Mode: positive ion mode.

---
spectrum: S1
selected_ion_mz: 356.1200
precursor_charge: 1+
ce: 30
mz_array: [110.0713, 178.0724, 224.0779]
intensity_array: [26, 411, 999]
ion: [null, "C7H8N5O+", "C8H10N5O3+"]
-> Likely formula C13H17N5O7 ([M+H]+, ion C13H18N5O7+). Likely class: Purine nucleosides. Elutes at 2.2 min.
Chance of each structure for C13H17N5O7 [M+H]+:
  CC(Nc1nc(O)c2ncn(C3OC(CO)C(O)C3O)c2n1)C(=O)O 0.37
  CC(C(=O)O)C12N=CN(C3OC(CO)C(O)C3O)C1=NC(=N)NC2=O 0.04
  not listed 0.59

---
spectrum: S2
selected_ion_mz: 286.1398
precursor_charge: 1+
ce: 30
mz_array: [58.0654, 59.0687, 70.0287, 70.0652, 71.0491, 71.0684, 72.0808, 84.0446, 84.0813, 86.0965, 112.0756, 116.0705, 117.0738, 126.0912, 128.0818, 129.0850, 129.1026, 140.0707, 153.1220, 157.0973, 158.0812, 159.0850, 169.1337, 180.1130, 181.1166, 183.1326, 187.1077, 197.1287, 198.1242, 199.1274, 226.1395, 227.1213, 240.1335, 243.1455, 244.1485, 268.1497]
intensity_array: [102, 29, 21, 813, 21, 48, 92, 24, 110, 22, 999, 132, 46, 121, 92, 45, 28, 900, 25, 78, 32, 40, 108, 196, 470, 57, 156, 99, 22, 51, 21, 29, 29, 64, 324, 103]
ion: ["C3H8N+", null, null, "C4H8N+", null, null, "C4H10N+", null, "C5H10N+", null, "C6H10NO+", "C5H10NO2+", null, "C7H12NO+", "C5H10N3O+", null, null, "C7H10NO2+", null, "C7H13N2O2+", null, null, "C9H17N2O+", "C9H14N3O+", null, null, "C8H15N2O3+", "C10H17N2O2+", null, null, null, null, null, null, null, null]
-> Likely formula C12H19N3O5 ([M+H]+, ion C12H20N3O5+). Elutes at 2.2 min.

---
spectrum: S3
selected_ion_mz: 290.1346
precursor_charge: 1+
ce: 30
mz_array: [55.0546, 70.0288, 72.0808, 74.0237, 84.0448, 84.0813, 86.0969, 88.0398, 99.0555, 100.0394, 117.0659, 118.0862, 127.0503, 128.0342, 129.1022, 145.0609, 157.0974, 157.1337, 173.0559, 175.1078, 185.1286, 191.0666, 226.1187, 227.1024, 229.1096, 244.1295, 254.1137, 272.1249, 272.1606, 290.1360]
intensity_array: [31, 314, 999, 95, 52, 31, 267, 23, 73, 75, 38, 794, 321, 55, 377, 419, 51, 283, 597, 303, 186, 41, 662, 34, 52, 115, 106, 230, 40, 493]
ion: [null, "C3H4NO+", "C4H10N+", "C2H4NO2+", "C4H6NO+", null, "C5H12N+", null, "C4H7N2O+", "C4H6NO2+", null, "C5H12NO2+", "C5H7N2O2+", "C5H6NO3+", "C6H13N2O+", "C5H9N2O3+", "C7H13N2O2+", "C8H17N2O+", "C6H9N2O4+", "C7H15N2O3+", "C9H17N2O2+", "C6H11N2O5+", "C10H16N3O3+", null, null, "C10H18N3O4+", "C11H16N3O4+", "C11H18N3O5+", null, "C11H20N3O6+ precursor"]
-> Likely formula C11H19N3O6 ([M+H]+, ion C11H20N3O6+). Elutes at 2.2 min.
Chance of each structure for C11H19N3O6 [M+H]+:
  Asp-Gly-Val, CC(C)C(NC(=O)CNC(=O)C(N)CC(=O)O)C(=O)O 0.14
  CC(C)C(NC(=O)CNC(=O)CC(N)C(=O)O)C(=O)O (in silico) 0.04
  not listed 0.82

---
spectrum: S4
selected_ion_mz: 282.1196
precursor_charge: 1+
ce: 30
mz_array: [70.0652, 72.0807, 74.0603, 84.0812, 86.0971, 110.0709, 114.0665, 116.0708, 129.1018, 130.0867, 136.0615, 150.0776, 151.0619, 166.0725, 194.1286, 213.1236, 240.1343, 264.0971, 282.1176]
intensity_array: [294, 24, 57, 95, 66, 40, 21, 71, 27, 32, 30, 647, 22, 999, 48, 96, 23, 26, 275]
ion: ["C4H8N+", null, "C3H8NO+", "C5H10N+", "C5H12N+", "C5H8N3+", null, "C5H10NO2+", null, null, null, "C6H8N5+", null, "C6H8N5O+", "C10H16N3O+", null, null, null, "C11H16N5O4+ precursor"]
-> The ion is C11H16N5O4+. Likely class: Purine nucleosides. Elutes at 2.2 min.

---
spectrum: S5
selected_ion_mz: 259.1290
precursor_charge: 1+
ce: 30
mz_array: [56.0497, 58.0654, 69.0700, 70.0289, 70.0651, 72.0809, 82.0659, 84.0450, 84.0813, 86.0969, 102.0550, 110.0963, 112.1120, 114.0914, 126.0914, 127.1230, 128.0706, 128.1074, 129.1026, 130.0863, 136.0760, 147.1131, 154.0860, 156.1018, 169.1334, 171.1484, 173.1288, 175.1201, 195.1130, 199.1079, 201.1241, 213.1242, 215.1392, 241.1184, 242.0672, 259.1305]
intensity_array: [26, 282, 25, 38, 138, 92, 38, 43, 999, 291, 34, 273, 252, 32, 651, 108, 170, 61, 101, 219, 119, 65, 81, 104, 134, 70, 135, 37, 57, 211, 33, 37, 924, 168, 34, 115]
ion: [null, "C3H8N+", null, null, "C4H8N+", "C4H10N+", null, "C4H6NO+", "C5H10N+", "C5H12N+", null, "C7H12N+", "C7H14N+", null, "C7H12NO+", "C7H15N2+", "C6H10NO2+", "C7H14NO+", "C6H13N2O+", "C6H12NO2+", "C8H10NO+", "C6H15N2O2+", "C8H12NO2+", "C8H14NO2+", "C9H17N2O+", "C9H19N2O+", "C8H17N2O2+", null, "C10H15N2O2+", "C9H15N2O3+", null, null, "C10H19N2O3+", "C11H17N2O4+", null, "C11H19N2O5+ precursor"]
-> Likely formula C11H18N2O5 ([M+H]+, ion C11H19N2O5+). Likely class: Carboxylic acids and derivatives. Elutes at 2.2 min.

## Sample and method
MS platform: Thermo Q Exactive Orbitrap
Run type: pooled QC
Sample: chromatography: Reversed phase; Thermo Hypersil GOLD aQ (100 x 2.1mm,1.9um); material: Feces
Data set: An anaerobic pathogen operates oxidative metabolism to colonize the inflamed intestine
Repository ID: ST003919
